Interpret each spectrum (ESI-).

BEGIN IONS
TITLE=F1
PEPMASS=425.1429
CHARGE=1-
139.077 6 C8H11O2-
157.087 4 C8H13O3-
201.077 72 C9H13O5-
202.080 4
425.143 100 C18H26NaO10- (precursor)
END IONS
Ion formula C18H26NaO10-; adduct and structure open. This ion alone may not settle the call. (p = 0.95).

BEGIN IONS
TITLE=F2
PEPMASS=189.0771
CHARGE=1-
57.034 7 C3H5O-
59.013 100 C2H3O2-
69.034 5 C4H5O-
71.013 5 C3H3O2-
73.029 3
87.045 8 C4H7O2-
97.066 5 C6H9O- loss of C2H4O4
113.025 4
115.040 23 C5H7O3- loss of C3H6O2
120.046 10
127.077 4
129.056 23 C6H9O3- loss of C2H4O2
131.035 7 C5H7O4- loss of C3H6O
157.015 5
164.036 3
171.067 6 C8H11O4- loss of H2O
189.077 10 C8H13O5- (precursor)
END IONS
Ion formula C8H13O5-; adduct and structure open. (p = 0.98).

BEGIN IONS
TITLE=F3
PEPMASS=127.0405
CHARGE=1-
57.034 15 C3H5O- loss of C3H2O2
71.050 100 C4H7O- loss of C2O2
81.034 49 C5H5O- loss of CH2O2
83.014 36 C4H3O2- loss of C2H4O
83.050 57 C5H7O- loss of CO2
85.029 57 C4H5O2- loss of C2H2O
99.045 23 C5H7O2- loss of CO
109.030 11 C6H5O2- loss of H2O
112.017 34 C5H4O3-•
127.040 24 C6H7O3- (precursor)
END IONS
Ion formula C6H7O3-; adduct and structure open. (p = 1.00).

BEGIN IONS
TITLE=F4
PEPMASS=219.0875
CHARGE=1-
57.034 6 C3H5O-
59.013 6 C2H3O2-
69.034 46 C4H5O-
71.014 100 C3H3O2-
73.029 36 C3H5O2-
109.066 6 C7H9O-
111.082 6 C7H11O-
113.025 53 C5H5O3-
143.072 9 C7H11O3- loss of C2H4O3
145.051 34 C6H9O4- loss of C3H6O2
173.082 32 C8H13O4- loss of CH2O2
219.088 24 C9H15O6- (precursor)
END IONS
Ion formula C9H15O6-; adduct and structure open. (p = 0.98).

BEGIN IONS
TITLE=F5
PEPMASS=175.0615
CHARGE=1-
57.034 9 C3H5O-
59.013 15 C2H3O2-
85.066 13 C5H9O- loss of C2H2O4
113.061 55 C6H9O2- loss of CH2O3
129.056 38 C6H9O3- loss of CH2O2
131.072 15 C6H11O3- loss of CO2
146.962 9
157.051 74 C7H9O4- loss of H2O
175.061 100 C7H11O5- (precursor)
END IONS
Ion formula C7H11O5-; adduct and structure open. (p = 1.00).

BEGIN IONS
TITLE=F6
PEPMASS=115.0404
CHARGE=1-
71.050 100 C4H7O- loss of CO2
72.053 5
97.030 17 C5H5O2- loss of H2O
115.040 39 C5H7O3- (precursor)
END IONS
Likely formula C5H8O3 ([M-H]-, ion C5H7O3-). (p = 0.99).
Possible structures for C5H8O3 [M-H]- (probability): Levulinic acid, CC(=O)CCC(=O)O, p=26%; 5-oxopentanoate, O=CCCCC(=O)O, p=8%; something else, p=66%

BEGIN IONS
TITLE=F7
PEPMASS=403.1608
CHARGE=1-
187.061 33 C8H11O5-
201.077 100 C9H13O5-
202.080 10
203.093 3
403.161 7 C18H27O10- (precursor)
END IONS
Ion formula C18H27O10-; adduct and structure open. (p = 0.99).

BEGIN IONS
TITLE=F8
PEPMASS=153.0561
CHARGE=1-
66.034 6
107.051 10 C7H7O- loss of CH2O2
109.066 100 C7H9O- loss of CO2
110.070 9
111.046 9 C6H7O2- loss of C2H2O
153.056 15 C8H9O3- (precursor)
END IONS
Ion formula C8H9O3-; adduct and structure open. (p = 1.00).

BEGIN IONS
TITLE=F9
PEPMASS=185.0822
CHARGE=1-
57.034 9 C3H5O-
71.050 21 C4H7O-
83.050 9 C5H7O-
97.030 7 C5H5O2- loss of C4H8O2
115.040 100 C5H7O3- loss of C4H6O
116.044 5
127.040 6 C6H7O3- loss of C3H6O
END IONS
Ion formula C9H13O4-; adduct and structure open. Likely class: Keto acids and derivatives. (p = 1.00).

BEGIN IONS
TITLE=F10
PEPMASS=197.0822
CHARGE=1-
59.013 12 C2H3O2-
73.029 6 C3H5O2-
83.050 7 C5H7O-
97.030 7 C5H5O2-
99.045 8 C5H7O2- loss of C5H6O2
107.051 4 C7H7O- loss of C3H6O3
108.022 5 C6H4O2-•
109.030 16 C6H5O2- loss of C4H8O2
109.066 11 C7H9O- loss of C3H4O3
111.045 4 C6H7O2- loss of C4H6O2
122.038 15 C7H6O2-•
123.046 24 C7H7O2- loss of C3H6O2
123.082 8 C8H11O- loss of C2H2O3
125.061 7
135.046 5 C8H7O2- loss of C2H6O2
135.082 15 C9H11O- loss of CH2O3
136.053 7 C8H8O2-•
137.025 9 C7H5O3- loss of C3H8O
137.061 25 C8H9O2- loss of C2H4O2
150.069 20 C9H10O2-•
151.041 4 C8H7O3- loss of C2H6O
151.077 28 C9H11O2- loss of CH2O2
153.092 6 C9H13O2- loss of CO2
162.839 8
165.056 17 C9H9O3- loss of CH4O
167.072 5 C9H11O3- loss of CH2O
179.072 24 C10H11O3- loss of H2O
197.082 100 C10H13O4- (precursor)
END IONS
Ion formula C10H13O4-; adduct and structure open. (p = 1.00).

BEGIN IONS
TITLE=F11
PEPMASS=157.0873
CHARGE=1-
57.034 4 C3H5O-
59.013 4
85.029 4 C4H5O2- loss of C4H8O
95.050 13 C6H7O- loss of C2H6O2
99.009 11 C4H3O3- loss of C4H10
113.061 100 C6H9O2- loss of C2H4O
114.065 7
115.040 10 C5H7O3- loss of C3H6
END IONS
Ion formula C8H13O3-; adduct and structure open. (p = 0.98).

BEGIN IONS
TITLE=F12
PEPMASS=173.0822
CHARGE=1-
57.034 2 C3H5O-
59.013 4 C2H3O2-
66.032 1
71.014 3 C3H3O2-
73.029 4 C3H5O2-
83.050 5 C5H7O- loss of C3H6O3
99.045 2 C5H7O2- loss of C3H6O2
99.082 19 C6H11O- loss of C2H2O3
100.085 1
101.061 2 C5H9O2- loss of C3H4O2
101.097 2 C6H13O- loss of C2O3
111.082 6 C7H11O- loss of CH2O3
115.040 1 C5H7O3- loss of C3H6O
129.056 1 C6H9O3- loss of C2H4O
129.093 5 C7H13O2- loss of CO2
155.072 13 C8H11O3- loss of H2O
156.075 1
173.082 100 C8H13O4- (precursor)
END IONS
Ion formula C8H13O4-; adduct and structure open. (p = 0.99).

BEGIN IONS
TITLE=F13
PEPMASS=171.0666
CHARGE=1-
57.034 7 C3H5O-
59.013 71 C2H3O2-
69.034 3
71.014 25 C3H3O2-
71.050 9 C4H7O-
81.034 29 C5H5O- loss of C3H6O3
83.050 10 C5H7O- loss of C3H4O3
97.066 13 C6H9O- loss of C2H2O3
99.045 44 C5H7O2- loss of C3H4O2
107.051 4 C7H7O- loss of CH2O2 + H2O
109.066 100 C7H9O- loss of CH2O3
110.070 9
111.046 8 C6H7O2- loss of C2H4O2
115.040 5 C5H7O3- loss of C3H4O
127.077 10 C7H11O2- loss of CO2
153.056 8 C8H9O3- loss of H2O
171.067 19 C8H11O4- (precursor)
END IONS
Ion formula C8H11O4-; adduct and structure open. (p = 1.00).

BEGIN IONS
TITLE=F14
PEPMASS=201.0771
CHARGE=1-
57.034 3 C3H5O-
58.005 1
59.013 10 C2H3O2-
66.032 1
69.034 1
72.993 2 C2HO3-
73.029 2 C3H5O2-
79.055 1
81.034 1 C5H5O-
85.029 1
87.045 1 C4H7O2-
95.050 1 C6H7O-
95.087 1 C7H11-
97.066 7 C6H9O-
98.069 1
99.045 2 C5H7O2-
109.066 3 C7H9O- loss of C2H4O4
111.082 4 C7H11O- loss of C2H2O4
113.098 4 C7H13O- loss of C2O4
121.066 6 C8H9O- loss of CH4O4
123.046 2 C7H7O2- loss of C2H6O3
127.077 3 C7H11O2- loss of C2H2O3
129.092 1
139.077 23 C8H11O2- loss of CH2O3
140.080 2
141.056 3 C7H9O3- loss of C2H4O2
155.072 3 C8H11O3- loss of CH2O2
157.087 22 C8H13O3- loss of CO2
158.091 2
183.066 3 C9H11O4- loss of H2O
201.077 100 C9H13O5- (precursor)
END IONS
Ion formula C9H13O5-; adduct and structure open. (p = 0.92).

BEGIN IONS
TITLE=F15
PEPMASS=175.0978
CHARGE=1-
58.005 3
66.033 1
73.029 20 C3H5O2-
85.066 7 C5H9O- loss of C3H6O3
101.061 6 C5H9O2- loss of C3H6O2
115.077 44 C6H11O2- loss of C2H4O2
116.080 3
118.967 2
129.093 31 C7H13O2- loss of CH2O2
130.096 2
131.108 4 C7H15O2- loss of CO2
139.077 10 C8H11O2- loss of 2 H2O
146.962 6
157.087 43 C8H13O3- loss of H2O
158.091 4
175.098 100 C8H15O4- (precursor)
END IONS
Ion formula C8H15O4-; adduct and structure open. (p = 1.00).

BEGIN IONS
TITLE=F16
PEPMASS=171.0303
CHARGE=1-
59.013 18 C2H3O2-
71.013 4 C3H3O2-
71.050 26 C4H7O- loss of C3O4
73.029 4
81.034 23 C5H5O- loss of C2H2O4
83.050 6 C5H7O- loss of C2O4
97.066 12
99.045 100 C5H7O2- loss of C2O3
100.049 6
107.051 5
109.030 11 C6H5O2- loss of CH2O3
109.066 42
115.040 7 C5H7O3- loss of C2O2
125.061 6
126.065 3
127.077 15
129.056 4
153.020 6 C7H5O4- loss of H2O
END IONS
Ion formula C7H7O5-; adduct and structure open. (p = 0.93).

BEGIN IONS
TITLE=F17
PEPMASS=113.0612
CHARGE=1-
57.034 13 C3H5O- loss of C3H4O
68.995 40
69.034 65 C4H5O- loss of C2H4O
95.050 100 C6H7O- loss of H2O
98.038 30
113.061 14 C6H9O2- (precursor)
END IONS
Likely formula C6H10O2 ([M-H]-, ion C6H9O2-). (p = 0.98).
Possible structures for C6H10O2 [M-H]- (probability): Hexane-2,5-dione, CC(=O)CCC(C)=O, p=29%; 1-hydroxy-2-methylpent-1-en-3-one, CCC(=O)C(C)=CO, p=3%; something else, p=68%

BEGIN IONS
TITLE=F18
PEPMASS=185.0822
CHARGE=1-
57.034 6 C3H5O-
71.050 14 C4H7O-
83.050 7 C5H7O-
97.030 5 C5H5O2- loss of C4H8O2
97.066 11 C6H9O- loss of C3H4O3
115.040 100 C5H7O3- loss of C4H6O
116.044 5
123.082 4 C8H11O- loss of CH2O3
127.040 8 C6H7O3- loss of C3H6O
167.072 8 C9H11O3- loss of H2O
185.082 26 C9H13O4- (precursor)
END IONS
Ion formula C9H13O4-; adduct and structure open. Likely class: Keto acids and derivatives. (p = 1.00).
